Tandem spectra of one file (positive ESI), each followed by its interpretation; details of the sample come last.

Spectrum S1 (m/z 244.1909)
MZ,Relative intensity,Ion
227.184,15,
226.217,14,
226.180,100,C13H24NO2+ (loss of H2O)
208.170,14,C13H22NO+ (loss of 2 H2O)
180.175,34,C12H22N+ (loss of CH2O2 + H2O)
163.148,16,C12H19+ (loss of CH7NO3)
107.086,9,C8H11+
95.086,9,C7H11+
83.086,11,C6H11+
81.070,12,C6H9+
Best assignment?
C13H26NO3+; most likely C13H25NO3 as [M+H]+. No structure assigned. Estimated probability 0.97. Retention time: 226 s.
Structure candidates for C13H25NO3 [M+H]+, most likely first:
  13-amino-13-oxotridecanoic acid, NC(=O)CCCCCCCCCCCC(=O)O (in silico): 21%
  something else: 79%

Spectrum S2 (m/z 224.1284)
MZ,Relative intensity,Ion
224.128,100,precursor
200.973,15,
165.055,43,C9H9O3+ (loss of C3H9N)
155.975,15,
141.959,10,
121.065,27,C8H9O+
93.070,37,C7H9+
79.055,12,C6H7+
60.081,8,C3H10N+
58.066,18,C3H8N+
Identity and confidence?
The ion is C12H18NO3+. Estimated probability 1.00. Retention time: 114 s.

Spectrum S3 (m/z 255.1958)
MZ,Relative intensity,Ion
237.185,100,C15H25O2+ (loss of H2O)
219.175,43,C15H23O+ (loss of 2 H2O)
191.180,67,C14H23+ (loss of CH2O2 + H2O)
179.143,25,C12H19O+ (loss of C3H8O2)
177.164,26,C13H21+ (loss of C2H6O3)
135.117,30,C10H15+
121.102,49,C9H13+
109.101,75,C8H13+
107.086,40,C8H11+
95.086,44,C7H11+
What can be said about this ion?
The ion is C15H27O3+. Estimated probability 1.00. Retention time: 271 s.

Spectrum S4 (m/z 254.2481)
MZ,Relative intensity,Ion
254.248,100,precursor
137.097,15,C9H13O+
123.081,9,C8H11O+
121.102,16,C9H13+
109.101,13,C8H13+
100.076,19,C5H10NO+
97.101,10,C7H13+
95.086,12,C7H11+
83.086,16,C6H11+
69.070,14,C5H9+
Annotation?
The ion is C16H32NO+. Estimated probability 0.99. Retention time: 259 s.

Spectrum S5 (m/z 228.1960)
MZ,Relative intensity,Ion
193.159,27,C13H21O+ (loss of H2O + NH3)
175.149,62,C13H19+ (loss of 2 H2O + NH3)
133.102,21,C10H13+ (loss of C3H13NO2)
109.101,62,C8H13+
97.101,29,C7H13+
95.086,100,C7H11+
83.086,40,C6H11+
81.070,43,C6H9+
69.070,22,C5H9+
67.055,30,C5H7+
What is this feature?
The ion is C13H26NO2+. Likely class: Fatty Acyls. Estimated probability 1.00. Retention time: 246 s.

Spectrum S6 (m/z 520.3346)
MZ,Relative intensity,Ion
177.112,15,C8H17O4+
133.086,64,C6H13O3+
90.063,6,
89.060,100,C4H9O2+
87.044,9,C4H7O2+
Best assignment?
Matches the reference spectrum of undecaethylene glycol. Formula C22H46O12, ion [M+NH4]+, structure OCCOCCOCCOCCOCCOCCOCCOCCOCCOCCOCCO. Retention time: 155 s.

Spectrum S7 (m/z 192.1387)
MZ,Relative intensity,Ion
192.139,83,precursor
135.117,7,C10H15+ (loss of C2H3NO)
135.044,12,
133.102,4,C10H13+ (loss of C2H5NO)
133.065,5,C9H9O+ (loss of C3H9N)
128.020,19,
120.053,8,
119.049,100,C8H7O+ (loss of C4H11N)
100.076,5,C5H10NO+ (loss of C7H8)
Best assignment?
The ion is C12H18NO+. Likely class: Benzene and substituted derivatives. Estimated probability 1.00. Retention time: 236 s.

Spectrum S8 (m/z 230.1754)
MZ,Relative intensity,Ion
213.168,17,
212.165,100,C12H22NO2+ (loss of H2O)
195.139,45,C12H19O2+ (loss of H2O + NH3)
194.155,15,C12H20NO+ (loss of 2 H2O)
177.128,23,C12H17O+ (loss of 2 H2O + NH3)
166.159,28,C11H20N+ (loss of CH2O2 + H2O)
149.133,42,C11H17+ (loss of CH7NO3)
137.096,20,C9H13O+ (loss of C3H11NO2)
121.101,16,C9H13+
83.086,15,C6H11+
Identity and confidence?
C12H24NO3+; most likely C12H23NO3 as [M+H]+. No structure assigned. Likely class: Fatty Acyls. Estimated probability 0.95. Retention time: 207 s.
Structure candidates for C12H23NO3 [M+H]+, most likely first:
  12-amino-12-oxododecanoic acid, NC(=O)CCCCCCCCCCC(=O)O (in silico): 21%
  something else: 79%

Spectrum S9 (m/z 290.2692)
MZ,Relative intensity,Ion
290.269,100,precursor
243.252,6,
242.248,31,C15H32NO+ (loss of CH4O2)
122.081,7,C4H12NO3+
118.086,3,C5H12NO2+
88.076,6,C4H10NO+
74.060,7,C3H8NO+
58.066,4,C3H8N+
57.070,3,C4H9+
56.050,5,C3H6N+
Identity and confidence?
The ion is C16H36NO3+. Likely class: Organonitrogen compounds. Estimated probability 0.99. Retention time: 257 s.

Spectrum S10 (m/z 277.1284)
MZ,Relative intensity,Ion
171.138,17,
158.053,10,
157.050,100,C7H9O4+
133.050,15,C5H9O4+
129.019,10,C5H5O4+
105.018,9,C3H5O4+
Which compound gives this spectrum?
Putatively Triethyl citrate (C12H20O7, [M+H]+): CCOC(=O)CC(O)(CC(=O)OCC)C(=O)OCC. Retention time: 216 s.

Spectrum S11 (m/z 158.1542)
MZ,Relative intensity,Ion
158.154,100,precursor
103.095,2,
102.091,38,C5H12NO+ (loss of C4H8)
57.070,9,C4H9+
Annotation?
C9H20NO+; most likely C9H19NO as [M+H]+. No structure assigned. Estimated probability 0.98. Retention time: 217 s.

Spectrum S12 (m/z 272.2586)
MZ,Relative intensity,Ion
272.259,30,precursor
255.252,20,
254.248,100,C16H32NO+ (loss of H2O)
254.212,5,
100.076,15,C5H10NO+
86.060,6,C4H8NO+
Annotation?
C16H34NO2+; most likely C16H33NO2 as [M+H]+. No structure assigned. Estimated probability 0.80. Retention time: 260 s.
Structure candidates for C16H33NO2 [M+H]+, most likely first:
  CCCCCCCCCCCCN1CCOC(O)C1 (in silico): 11%
  something else: 89%

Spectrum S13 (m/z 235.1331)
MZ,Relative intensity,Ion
235.133,89,precursor
217.123,9,C14H17O2+ (loss of H2O)
180.073,5,
179.071,67,C10H11O3+ (loss of C4H8)
161.060,11,C10H9O2+ (loss of C4H10O)
151.075,6,C9H11O2+ (loss of C5H8O)
58.074,5,
57.070,100,C4H9+
What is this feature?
The ion is C14H19O3+. Estimated probability 1.00. Retention time: 275 s.

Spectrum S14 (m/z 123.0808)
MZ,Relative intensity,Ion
123.081,11,precursor
88.023,49,
79.018,100,C5H3O+ (loss of C3H8)
70.013,20,
56.965,25,
Best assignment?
C8H11O+; most likely C8H10O as [M+H]+. No structure assigned. Estimated probability 0.98. Retention time: 80 s.

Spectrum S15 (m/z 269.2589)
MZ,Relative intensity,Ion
269.259,100,precursor
226.253,7,C15H32N+ (loss of HNCO)
111.117,6,C8H15+
97.101,11,C7H13+
83.086,16,C6H11+
73.040,71,C2H5N2O+
69.070,12,C5H9+
61.040,18,
57.070,7,C4H9+
55.055,5,C4H7+
Identity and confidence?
C16H33N2O+; most likely C16H32N2O as [M+H]+. No structure assigned. Estimated probability 0.81. Retention time: 279 s.

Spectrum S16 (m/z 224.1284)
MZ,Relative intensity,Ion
224.128,100,precursor
165.055,32,C9H9O3+ (loss of C3H9N)
159.969,7,
155.975,11,
141.959,12,
121.065,18,C8H9O+
113.964,14,
93.070,30,C7H9+
79.055,10,C6H7+
58.066,18,C3H8N+
What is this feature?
The ion is C12H18NO3+. Estimated probability 1.00. Retention time: 147 s.

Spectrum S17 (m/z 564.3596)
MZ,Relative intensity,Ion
177.112,11,C8H17O4+
133.086,54,C6H13O3+
131.071,4,C6H11O3+
90.063,6,
89.060,100,C4H9O2+
87.044,9,C4H7O2+
Annotation?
C24H50O13, [M+NH4]+: dodecaethylene glycol or an isomer (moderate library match). OCCOCCOCCOCCOCCOCCOCCOCCOCCOCCOCCOCCO. Compound class: Organic oxygen compounds > Organooxygen compounds. Retention time: 160 s.

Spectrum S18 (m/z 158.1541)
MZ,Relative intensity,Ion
158.154,100,precursor
103.095,2,
102.091,39,C5H12NO+ (loss of C4H8)
57.070,9,C4H9+
Best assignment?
C9H20NO+; most likely C9H19NO as [M+H]+. No structure assigned. Estimated probability 0.98. Retention time: 239 s.

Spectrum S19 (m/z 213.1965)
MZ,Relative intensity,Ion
213.196,100,precursor
123.117,21,C9H15+ (loss of C3H10N2O)
121.101,18,C9H13+ (loss of C3H12N2O)
109.101,18,C8H13+
97.101,24,C7H13+
95.086,26,C7H11+
88.076,17,C4H10NO+
83.086,35,C6H11+
81.070,19,C6H9+
73.040,55,C2H5N2O+
Annotation?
C12H25N2O+; most likely C12H24N2O as [M+H]+. No structure assigned. Estimated probability 0.83. Retention time: 274 s.

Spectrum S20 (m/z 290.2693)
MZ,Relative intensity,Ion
290.269,100,precursor
229.236,6,
228.233,50,C14H30NO+ (loss of C2H6O2)
127.112,5,C8H15O+
109.101,5,C8H13+
102.091,8,
101.060,5,C5H9O2+
97.065,5,C6H9O+
88.076,16,
81.070,8,C6H9+
Which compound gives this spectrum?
The ion is C16H36NO3+. Estimated probability 0.92. Retention time: 223 s.

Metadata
Sample: blank or medium control
Accession: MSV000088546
